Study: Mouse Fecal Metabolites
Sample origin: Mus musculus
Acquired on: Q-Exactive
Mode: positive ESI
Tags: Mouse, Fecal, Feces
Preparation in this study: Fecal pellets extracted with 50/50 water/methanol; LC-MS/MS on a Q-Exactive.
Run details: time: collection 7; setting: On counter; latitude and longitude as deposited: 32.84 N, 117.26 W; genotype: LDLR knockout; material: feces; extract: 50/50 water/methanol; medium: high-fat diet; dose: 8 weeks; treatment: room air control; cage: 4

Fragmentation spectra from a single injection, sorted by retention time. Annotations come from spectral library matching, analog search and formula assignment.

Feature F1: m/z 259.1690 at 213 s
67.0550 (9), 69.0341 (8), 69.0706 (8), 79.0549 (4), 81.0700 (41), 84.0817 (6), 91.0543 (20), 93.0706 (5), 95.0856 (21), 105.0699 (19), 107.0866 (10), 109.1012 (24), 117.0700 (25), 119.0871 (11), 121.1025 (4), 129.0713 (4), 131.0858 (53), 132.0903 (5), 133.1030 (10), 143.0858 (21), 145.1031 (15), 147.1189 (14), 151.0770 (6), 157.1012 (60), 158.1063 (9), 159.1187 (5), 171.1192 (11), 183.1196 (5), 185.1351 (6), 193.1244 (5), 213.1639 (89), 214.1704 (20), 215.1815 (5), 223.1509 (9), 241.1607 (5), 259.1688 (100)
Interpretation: The ion is C17H23O2+.
Assigned peaks: m/z 67.0550 C5H7+; m/z 69.0341 C4H5O+; m/z 69.0706 C5H9+; m/z 79.0549 C6H7+; m/z 81.0700 C6H9+; m/z 91.0543 C7H7+; m/z 93.0706 C7H9+; m/z 95.0856 C7H11+; m/z 105.0699 C8H9+; m/z 107.0866 C8H11+; m/z 109.1012 C8H13+; m/z 117.0700 C9H9+; m/z 131.0858 C10H11+; m/z 143.0858 C11H11+; m/z 157.1012 C12H13+; m/z 213.1639 C16H21+ loss of CH2O2; m/z 214.1704 C16H22+•; m/z 259.1688 C17H23O2+ precursor

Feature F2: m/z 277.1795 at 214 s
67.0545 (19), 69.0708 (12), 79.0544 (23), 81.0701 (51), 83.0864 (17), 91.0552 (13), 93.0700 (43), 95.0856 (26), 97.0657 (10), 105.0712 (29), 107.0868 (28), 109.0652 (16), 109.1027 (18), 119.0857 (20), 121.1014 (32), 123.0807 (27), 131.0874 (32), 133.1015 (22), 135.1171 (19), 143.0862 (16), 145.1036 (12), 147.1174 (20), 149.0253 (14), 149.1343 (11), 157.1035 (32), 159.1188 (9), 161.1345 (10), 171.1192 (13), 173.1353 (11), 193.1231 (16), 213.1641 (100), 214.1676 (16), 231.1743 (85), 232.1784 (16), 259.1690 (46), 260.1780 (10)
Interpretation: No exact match. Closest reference: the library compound, C=C1CCC2C(C)(C(=O)O)CCCC2(C)C1CCC(=CCO)CO ([M+H-H2O]+ 319.2268), shifted by -42.0470 (-C3H6). That gives C17H25O3+. The link is tentative.
Assigned peaks: m/z 67.0545 C5H7+; m/z 79.0544 C6H7+; m/z 81.0701 C6H9+; m/z 91.0552 C7H7+; m/z 93.0700 C7H9+; m/z 95.0856 C7H11+; m/z 97.0657 C6H9O+; m/z 109.0652 C7H9O+; m/z 119.0857 C9H11+; m/z 121.1014 C9H13+; m/z 123.0807 C8H11O+; m/z 133.1015 C10H13+; m/z 135.1171 C10H15+; m/z 143.0862 C11H11+; m/z 147.1174 C11H15+; m/z 193.1231 C12H17O2+ loss of C5H8O; m/z 213.1641 C16H21+ loss of CH2O2 + H2O; m/z 231.1743 C16H23O+ loss of CH2O2; m/z 259.1690 C17H23O2+ loss of H2O

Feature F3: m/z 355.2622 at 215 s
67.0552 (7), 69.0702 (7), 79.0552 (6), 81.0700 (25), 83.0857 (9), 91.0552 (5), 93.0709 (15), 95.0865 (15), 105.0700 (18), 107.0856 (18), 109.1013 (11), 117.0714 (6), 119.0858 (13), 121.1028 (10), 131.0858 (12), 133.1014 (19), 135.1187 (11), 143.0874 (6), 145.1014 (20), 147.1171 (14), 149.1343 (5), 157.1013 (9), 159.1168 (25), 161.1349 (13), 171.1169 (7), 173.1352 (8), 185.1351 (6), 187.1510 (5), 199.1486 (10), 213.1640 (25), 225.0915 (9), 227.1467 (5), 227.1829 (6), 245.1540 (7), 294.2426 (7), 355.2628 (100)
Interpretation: The ion is C24H35O2+. Class: Steroids and steroid derivatives.
Assigned peaks: m/z 67.0552 C5H7+; m/z 69.0702 C5H9+; m/z 79.0552 C6H7+; m/z 81.0700 C6H9+; m/z 83.0857 C6H11+; m/z 91.0552 C7H7+; m/z 93.0709 C7H9+; m/z 95.0865 C7H11+; m/z 105.0700 C8H9+; m/z 107.0856 C8H11+; m/z 109.1013 C8H13+; m/z 119.0858 C9H11+; m/z 131.0858 C10H11+; m/z 133.1014 C10H13+; m/z 145.1014 C11H13+; m/z 147.1171 C11H15+; m/z 157.1013 C12H13+; m/z 159.1168 C12H15+; m/z 171.1169 C13H15+; m/z 199.1486 C15H19+; m/z 213.1640 C16H21+; m/z 245.1540 C16H21O2+; m/z 355.2628 C24H35O2+ precursor

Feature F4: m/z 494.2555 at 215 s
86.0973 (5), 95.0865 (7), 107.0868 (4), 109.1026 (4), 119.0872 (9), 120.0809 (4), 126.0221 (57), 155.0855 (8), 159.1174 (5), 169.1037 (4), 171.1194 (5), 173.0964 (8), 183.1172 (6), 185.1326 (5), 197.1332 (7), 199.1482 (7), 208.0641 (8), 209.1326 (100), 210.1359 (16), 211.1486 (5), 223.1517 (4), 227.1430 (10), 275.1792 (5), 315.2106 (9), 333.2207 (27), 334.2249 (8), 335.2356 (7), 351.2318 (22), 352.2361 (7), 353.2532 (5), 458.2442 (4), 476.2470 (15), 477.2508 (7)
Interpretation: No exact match. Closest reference: a known compound, CC(CCC(=O)NCCS(=O)(=O)O)C1CCC2C3C=CC4CC(=O)CCC4(C)C3CC(O)C12C ([M+H]+ 496.2727), shifted by -2.0157 (-H2). Ion C26H40NO6S+, neutral C26H39NO6S. The formula is firmer than the structure.
Assigned peaks: m/z 86.0973 C5H12N+; m/z 95.0865 C7H11+; m/z 126.0221 C2H8NO3S+; m/z 155.0855 C12H11+; m/z 159.1174 C12H15+; m/z 169.1037 C10H17S+; m/z 171.1194 C10H19S+; m/z 173.0964 C12H13O+; m/z 183.1172 C14H15+; m/z 185.1326 C14H17+; m/z 197.1332 C15H17+; m/z 199.1482 C15H19+; m/z 208.0641 C7H14NO4S+; m/z 209.1326 C16H17+; m/z 211.1486 C16H19+; m/z 223.1517 C14H23S+; m/z 227.1430 C16H19O+; m/z 315.2106 C24H27+; m/z 333.2207 C24H29O+; m/z 335.2356 C24H31O+; m/z 351.2318 C24H31O2+; m/z 353.2532 C21H37O2S+; m/z 476.2470 C26H38NO5S+ loss of H2O

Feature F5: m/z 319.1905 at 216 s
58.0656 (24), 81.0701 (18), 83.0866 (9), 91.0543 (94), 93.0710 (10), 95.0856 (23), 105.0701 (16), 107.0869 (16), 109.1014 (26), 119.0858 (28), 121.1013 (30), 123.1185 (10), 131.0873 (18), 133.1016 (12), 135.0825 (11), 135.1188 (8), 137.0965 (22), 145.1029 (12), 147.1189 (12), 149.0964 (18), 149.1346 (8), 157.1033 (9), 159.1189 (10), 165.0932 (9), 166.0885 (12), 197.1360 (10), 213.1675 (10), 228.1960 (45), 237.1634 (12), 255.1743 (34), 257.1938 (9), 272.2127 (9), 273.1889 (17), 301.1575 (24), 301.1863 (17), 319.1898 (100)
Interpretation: The ion is C19H27O4+.
Assigned peaks: m/z 81.0701 C6H9+; m/z 83.0866 C6H11+; m/z 91.0543 C7H7+; m/z 93.0710 C7H9+; m/z 95.0856 C7H11+; m/z 105.0701 C8H9+; m/z 109.1014 C8H13+; m/z 119.0858 C9H11+; m/z 121.1013 C9H13+; m/z 133.1016 C10H13+; m/z 137.0965 C9H13O+; m/z 149.0964 C10H13O+; m/z 237.1634 C18H21+ loss of CH6O4; m/z 255.1743 C18H23O+ loss of CH2O2 + H2O; m/z 319.1898 C19H27O4+ precursor

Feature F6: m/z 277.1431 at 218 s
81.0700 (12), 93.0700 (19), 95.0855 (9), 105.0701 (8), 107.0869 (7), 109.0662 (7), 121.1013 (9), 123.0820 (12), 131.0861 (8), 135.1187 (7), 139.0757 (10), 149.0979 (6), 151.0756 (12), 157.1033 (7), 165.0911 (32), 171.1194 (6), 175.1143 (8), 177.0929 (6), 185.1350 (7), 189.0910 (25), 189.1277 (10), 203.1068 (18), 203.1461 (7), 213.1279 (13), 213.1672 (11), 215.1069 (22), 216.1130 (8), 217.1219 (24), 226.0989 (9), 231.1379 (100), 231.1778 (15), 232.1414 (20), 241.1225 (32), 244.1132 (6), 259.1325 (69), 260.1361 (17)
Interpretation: The ion is C16H21O4+.
Ranked candidates: CC1=C(C)C(=O)C(CCC2(C)CCC(=O)O2)=C(C)C1=O as [M+H]+ 17%; Tocopheronic acid, CC1=C(C)C(=O)C(CCC(C)(O)CCC(=O)O)=C(C)C1=O as [M+H-H2O]+ 11%; CC(=CCC1=C(C)C(=O)C(C)=C(C)C1=O)CCC(=O)O as [M+H]+ 9%; none of these 63%
Assigned peaks: m/z 81.0700 C6H9+; m/z 93.0700 C7H9+; m/z 95.0855 C7H11+; m/z 105.0701 C8H9+; m/z 121.1013 C9H13+; m/z 131.0861 C10H11+; m/z 139.0757 C8H11O2+; m/z 151.0756 C9H11O2+; m/z 165.0911 C10H13O2+; m/z 189.0910 C12H13O2+ loss of C4H8O2; m/z 189.1277 C13H17O+ loss of C3H4O3; m/z 203.1068 C13H15O2+ loss of C3H6O2; m/z 213.1279 C15H17O+ loss of CH2O2 + H2O; m/z 215.1069 C14H15O2+ loss of C2H6O2; m/z 217.1219 C14H17O2+ loss of C2H4O2; m/z 231.1379 C15H19O2+ loss of CH2O2; m/z 241.1225 C16H17O2+ loss of 2 H2O; m/z 259.1325 C16H19O3+ loss of H2O

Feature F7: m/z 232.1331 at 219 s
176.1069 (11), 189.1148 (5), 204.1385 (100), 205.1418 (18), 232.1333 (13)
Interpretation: The ion is C14H18NO2+.
Assigned peaks: m/z 176.1069 C11H14NO+ loss of C3H4O; m/z 204.1385 C13H18NO+ loss of CO; m/z 232.1333 C14H18NO2+ precursor

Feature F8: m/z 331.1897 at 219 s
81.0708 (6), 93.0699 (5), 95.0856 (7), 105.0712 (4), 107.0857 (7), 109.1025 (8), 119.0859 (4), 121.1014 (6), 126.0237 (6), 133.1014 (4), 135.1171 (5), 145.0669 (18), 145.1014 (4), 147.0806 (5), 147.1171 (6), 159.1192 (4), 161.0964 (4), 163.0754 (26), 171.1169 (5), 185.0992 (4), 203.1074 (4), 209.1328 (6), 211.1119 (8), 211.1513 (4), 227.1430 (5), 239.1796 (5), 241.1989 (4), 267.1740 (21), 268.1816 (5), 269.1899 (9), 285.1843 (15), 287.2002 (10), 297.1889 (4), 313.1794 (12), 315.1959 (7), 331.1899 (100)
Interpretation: The ion is C20H27O4+.
Assigned peaks: m/z 81.0708 C6H9+; m/z 93.0699 C7H9+; m/z 95.0856 C7H11+; m/z 107.0857 C8H11+; m/z 119.0859 C9H11+; m/z 121.1014 C9H13+; m/z 133.1014 C10H13+; m/z 135.1171 C10H15+; m/z 145.1014 C11H13+; m/z 147.0806 C10H11O+; m/z 147.1171 C11H15+; m/z 161.0964 C11H13O+; m/z 163.0754 C10H11O2+; m/z 171.1169 C13H15+; m/z 203.1074 C13H15O2+; m/z 209.1328 C16H17+; m/z 211.1119 C15H15O+; m/z 227.1430 C16H19O+; m/z 239.1796 C18H23+ loss of C2H4O4; m/z 267.1740 C19H23O+ loss of CH2O2 + H2O; m/z 268.1816 C19H24O+•; m/z 269.1899 C19H25O+ loss of CH2O3; m/z 285.1843 C19H25O2+ loss of CH2O2; m/z 287.2002 C19H27O2+ loss of CO2; m/z 313.1794 C20H25O3+ loss of H2O; m/z 331.1899 C20H27O4+ precursor

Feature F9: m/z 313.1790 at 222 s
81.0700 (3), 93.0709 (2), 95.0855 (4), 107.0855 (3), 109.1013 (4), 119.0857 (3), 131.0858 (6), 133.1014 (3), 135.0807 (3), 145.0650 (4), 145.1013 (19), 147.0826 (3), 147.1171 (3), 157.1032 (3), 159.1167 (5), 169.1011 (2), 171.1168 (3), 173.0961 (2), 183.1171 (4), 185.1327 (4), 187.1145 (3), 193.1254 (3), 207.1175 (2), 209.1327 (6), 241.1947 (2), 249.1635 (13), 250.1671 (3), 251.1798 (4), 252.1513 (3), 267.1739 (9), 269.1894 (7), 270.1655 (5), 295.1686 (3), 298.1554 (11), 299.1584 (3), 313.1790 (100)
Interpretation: The ion is C20H25O3+.
Assigned peaks: m/z 81.0700 C6H9+; m/z 93.0709 C7H9+; m/z 95.0855 C7H11+; m/z 107.0855 C8H11+; m/z 109.1013 C8H13+; m/z 119.0857 C9H11+; m/z 131.0858 C10H11+; m/z 133.1014 C10H13+; m/z 135.0807 C9H11O+; m/z 145.0650 C10H9O+; m/z 145.1013 C11H13+; m/z 147.1171 C11H15+; m/z 159.1167 C12H15+; m/z 169.1011 C13H13+; m/z 171.1168 C13H15+; m/z 173.0961 C12H13O+; m/z 183.1171 C14H15+; m/z 185.1327 C14H17+; m/z 207.1175 C16H15+; m/z 209.1327 C16H17+; m/z 241.1947 C18H25+ loss of C2O3; m/z 249.1635 C19H21+ loss of CH2O2 + H2O; m/z 251.1798 C19H23+ loss of CH2O3; m/z 252.1513 C18H20O+•; m/z 267.1739 C19H23O+ loss of CH2O2; m/z 269.1894 C19H25O+ loss of CO2; m/z 295.1686 C20H23O2+ loss of H2O; m/z 298.1554 C19H22O3+•; m/z 313.1790 C20H25O3+ precursor

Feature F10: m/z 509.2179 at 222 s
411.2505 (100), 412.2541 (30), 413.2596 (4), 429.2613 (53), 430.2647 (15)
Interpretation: Likely formula C24H38O8S ([M+Na]+, ion C24H38NaO8S+). Class: Steroids and steroid derivatives.
Ranked candidates for C24H38O8S [M+Na]+: CC(CCC(=O)O)C1CCC2C3C(O)CC4CC(OS(=O)(=O)O)CCC4(C)C3CC(=O)C12C (in silico) 13%; CC(CCC(=O)O)C1CCC2C3C(OS(=O)(=O)O)CC4CC(=O)CCC4(C)C3CC(O)C12C 13%; CC(CCC(=O)O)C1CCC2C3C(=O)CC4CC(O)CCC4(C)C3CC(OS(=O)(=O)O)C12C (in silico) 3%; none of these 71%
Assigned peaks: m/z 411.2505 C24H36NaO4+ loss of H2O4S; m/z 429.2613 C24H38NaO5+ loss of SO3

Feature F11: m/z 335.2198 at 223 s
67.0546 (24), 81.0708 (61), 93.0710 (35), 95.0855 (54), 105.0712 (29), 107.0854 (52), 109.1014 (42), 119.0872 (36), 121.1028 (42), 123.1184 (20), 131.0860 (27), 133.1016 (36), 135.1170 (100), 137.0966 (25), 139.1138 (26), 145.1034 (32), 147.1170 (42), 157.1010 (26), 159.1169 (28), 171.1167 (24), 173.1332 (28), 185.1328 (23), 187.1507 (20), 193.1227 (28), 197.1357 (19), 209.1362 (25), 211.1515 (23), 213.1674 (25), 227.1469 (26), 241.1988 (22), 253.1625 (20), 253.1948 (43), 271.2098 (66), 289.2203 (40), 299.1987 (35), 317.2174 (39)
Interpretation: Likely formula C20H30O4 ([M+H]+, ion C20H31O4+).
Ranked candidates for C20H30O4 [M+H]+: C=CC1(C)CC(O)C2(CCC3C(C)(C(=O)O)CCCC3(C)C2=O)C1 24%; CC1(C(=O)O)CCCC2(C)C3CCC4CC3(CCC12)CC4C(=O)O 9%; Agathic acid, C=C1CCC2C(C)(C(=O)O)CCCC2(C)C1CCC(C)=CC(=O)O 7%; none of these 60%
Assigned peaks: m/z 67.0546 C5H7+; m/z 81.0708 C6H9+; m/z 93.0710 C7H9+; m/z 95.0855 C7H11+; m/z 107.0854 C8H11+; m/z 109.1014 C8H13+; m/z 131.0860 C10H11+; m/z 133.1016 C10H13+; m/z 135.1170 C10H15+; m/z 137.0966 C9H13O+; m/z 147.1170 C11H15+; m/z 157.1010 C12H13+; m/z 159.1169 C12H15+; m/z 171.1167 C13H15+; m/z 173.1332 C13H17+; m/z 185.1328 C14H17+; m/z 193.1227 C12H17O2+; m/z 253.1948 C19H25+ loss of CH6O4; m/z 299.1987 C20H27O2+ loss of 2 H2O

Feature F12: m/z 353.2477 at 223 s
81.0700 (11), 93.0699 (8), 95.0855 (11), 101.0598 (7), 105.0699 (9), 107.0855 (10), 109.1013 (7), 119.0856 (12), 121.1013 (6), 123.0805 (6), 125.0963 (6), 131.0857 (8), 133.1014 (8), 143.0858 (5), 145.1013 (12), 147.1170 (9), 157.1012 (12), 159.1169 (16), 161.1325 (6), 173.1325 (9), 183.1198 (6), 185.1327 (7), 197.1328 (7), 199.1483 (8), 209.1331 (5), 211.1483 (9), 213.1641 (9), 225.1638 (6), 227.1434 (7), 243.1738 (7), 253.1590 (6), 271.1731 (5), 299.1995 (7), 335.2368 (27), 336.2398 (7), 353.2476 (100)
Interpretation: The ion is C24H33O2+. Class: Steroids and steroid derivatives. Possibly formed in the source.
Assigned peaks: m/z 81.0700 C6H9+; m/z 93.0699 C7H9+; m/z 95.0855 C7H11+; m/z 101.0598 C5H9O2+; m/z 105.0699 C8H9+; m/z 107.0855 C8H11+; m/z 109.1013 C8H13+; m/z 119.0856 C9H11+; m/z 121.1013 C9H13+; m/z 123.0805 C8H11O+; m/z 125.0963 C8H13O+; m/z 131.0857 C10H11+; m/z 133.1014 C10H13+; m/z 143.0858 C11H11+; m/z 145.1013 C11H13+; m/z 147.1170 C11H15+; m/z 157.1012 C12H13+; m/z 159.1169 C12H15+; m/z 161.1325 C12H17+; m/z 173.1325 C13H17+; m/z 185.1327 C14H17+; m/z 197.1328 C15H17+; m/z 199.1483 C15H19+; m/z 209.1331 C16H17+; m/z 211.1483 C16H19+; m/z 213.1641 C16H21+; m/z 225.1638 C17H21+; m/z 227.1434 C16H19O+; m/z 243.1738 C17H23O+; m/z 253.1590 C18H21O+; m/z 299.1995 C20H27O2+ loss of C4H6; m/z 335.2368 C24H31O+ loss of H2O; m/z 353.2476 C24H33O2+ precursor

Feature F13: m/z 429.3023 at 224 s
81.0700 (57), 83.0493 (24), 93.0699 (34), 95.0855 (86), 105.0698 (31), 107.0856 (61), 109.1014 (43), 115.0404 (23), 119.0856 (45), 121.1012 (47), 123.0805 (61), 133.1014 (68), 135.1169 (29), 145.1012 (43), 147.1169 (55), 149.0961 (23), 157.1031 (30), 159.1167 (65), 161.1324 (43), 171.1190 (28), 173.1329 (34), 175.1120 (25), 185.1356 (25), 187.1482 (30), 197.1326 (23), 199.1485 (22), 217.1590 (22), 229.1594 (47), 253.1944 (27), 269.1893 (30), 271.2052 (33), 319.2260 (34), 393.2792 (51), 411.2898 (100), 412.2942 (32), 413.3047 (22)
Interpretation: The ion is C27H41O4+.
Assigned peaks: m/z 81.0700 C6H9+; m/z 83.0493 C5H7O+; m/z 93.0699 C7H9+; m/z 95.0855 C7H11+; m/z 105.0698 C8H9+; m/z 107.0856 C8H11+; m/z 109.1014 C8H13+; m/z 119.0856 C9H11+; m/z 121.1012 C9H13+; m/z 123.0805 C8H11O+; m/z 133.1014 C10H13+; m/z 135.1169 C10H15+; m/z 145.1012 C11H13+; m/z 147.1169 C11H15+; m/z 149.0961 C10H13O+; m/z 159.1167 C12H15+; m/z 161.1324 C12H17+; m/z 173.1329 C13H17+; m/z 175.1120 C12H15O+; m/z 187.1482 C14H19+; m/z 197.1326 C15H17+; m/z 199.1485 C15H19+; m/z 217.1590 C15H21O+; m/z 229.1594 C16H21O+; m/z 253.1944 C19H25+; m/z 269.1893 C19H25O+; m/z 271.2052 C19H27O+; m/z 319.2260 C20H31O3+; m/z 393.2792 C27H37O2+ loss of 2 H2O; m/z 411.2898 C27H39O3+ loss of H2O

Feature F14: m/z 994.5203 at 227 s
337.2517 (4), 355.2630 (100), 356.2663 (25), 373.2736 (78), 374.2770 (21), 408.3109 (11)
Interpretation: The ion is C48H84NO16S2+. Another ion of the same compound would help confirm this.
Assigned peaks: m/z 337.2517 C24H33O+; m/z 355.2630 C24H35O2+; m/z 373.2736 C24H37O3+; m/z 408.3109 C24H42NO4+

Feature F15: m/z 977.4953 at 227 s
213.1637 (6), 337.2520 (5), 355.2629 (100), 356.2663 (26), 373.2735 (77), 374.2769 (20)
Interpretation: The ion is C48H81O16S2+. Class: Steroids and steroid derivatives.
Ranked candidates for C24H40O8S [2M+H]+: Cholic acid 3-sulfate, CC(CCC(=O)O)C1CCC2C3C(O)CC4CC(OS(=O)(=O)O)CCC4(C)C3CC(O)C12C 13%; none of these 87%
Assigned peaks: m/z 213.1637 C16H21+; m/z 337.2520 C24H33O+; m/z 355.2629 C24H35O2+; m/z 373.2735 C24H37O3+

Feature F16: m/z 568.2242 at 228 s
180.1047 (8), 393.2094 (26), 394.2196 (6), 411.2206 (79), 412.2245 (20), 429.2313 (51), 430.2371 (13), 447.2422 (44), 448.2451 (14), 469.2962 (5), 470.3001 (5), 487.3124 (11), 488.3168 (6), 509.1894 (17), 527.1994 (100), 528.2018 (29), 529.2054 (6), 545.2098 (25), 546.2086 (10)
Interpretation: Unknown.

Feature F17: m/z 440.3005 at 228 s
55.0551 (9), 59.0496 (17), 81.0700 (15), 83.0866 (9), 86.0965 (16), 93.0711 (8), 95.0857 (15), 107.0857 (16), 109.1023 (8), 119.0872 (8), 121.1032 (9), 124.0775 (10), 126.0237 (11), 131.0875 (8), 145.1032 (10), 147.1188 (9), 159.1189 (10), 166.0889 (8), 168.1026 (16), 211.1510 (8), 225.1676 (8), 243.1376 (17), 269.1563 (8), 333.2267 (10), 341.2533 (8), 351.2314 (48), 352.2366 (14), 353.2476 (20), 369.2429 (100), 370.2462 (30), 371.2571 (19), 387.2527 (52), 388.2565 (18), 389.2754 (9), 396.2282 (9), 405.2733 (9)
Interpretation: Likely formula C24H38O6 ([M+NH4]+, ion C24H42NO6+). Class: Steroids and steroid derivatives.
Ranked candidates for C24H38O6 [M+NH4]+: CC(CCC(=O)O)C1CCC2C3C(=O)C(O)C4CC(O)CCC4(C)C3CC(O)C12C 8%; CC(CCC(=O)O)C1CCC2C3C(O)CC4CC(O)CCC4(C)C3C(O)C(=O)C12C 5%; none of these 87%
Assigned peaks: m/z 55.0551 C4H7+; m/z 59.0496 C3H7O+; m/z 81.0700 C6H9+; m/z 83.0866 C6H11+; m/z 93.0711 C7H9+; m/z 95.0857 C7H11+; m/z 107.0857 C8H11+; m/z 109.1023 C8H13+; m/z 168.1026 C9H14NO2+; m/z 333.2267 C17H33O6+; m/z 351.2314 C24H31O2+ loss of H11NO4; m/z 369.2429 C24H33O3+ loss of H9NO3; m/z 387.2527 C24H35O4+ loss of 2 H2O + NH3

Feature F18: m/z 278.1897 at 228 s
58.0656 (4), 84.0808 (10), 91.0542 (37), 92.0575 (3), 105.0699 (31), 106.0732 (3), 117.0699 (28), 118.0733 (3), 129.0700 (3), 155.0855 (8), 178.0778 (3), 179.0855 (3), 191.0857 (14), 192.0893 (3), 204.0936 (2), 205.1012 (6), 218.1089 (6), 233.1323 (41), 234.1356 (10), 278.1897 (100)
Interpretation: Level 2: Amitriptyline | C20H23N | [M+H]+ | CN(C)CCC=C1c2ccccc2CCc2ccccc21. Class: Benzenoids / Dibenzocycloheptenes.
Assigned peaks: m/z 58.0656 C3H8N+ dimethyliminium; m/z 84.0808 C5H10N+; m/z 91.0542 C7H7+ benzyl/tropylium; m/z 105.0699 C8H9+; m/z 117.0699 C9H9+; m/z 129.0700 C10H9+; m/z 155.0855 C12H11+; m/z 179.0855 C14H11+ loss of C6H13N; m/z 191.0857 C15H11+ loss of C5H13N; m/z 205.1012 C16H13+ loss of C4H11N; m/z 218.1089 C17H14+•; m/z 233.1323 C18H17+ loss of C2H7N; m/z 278.1897 C20H24N+ precursor
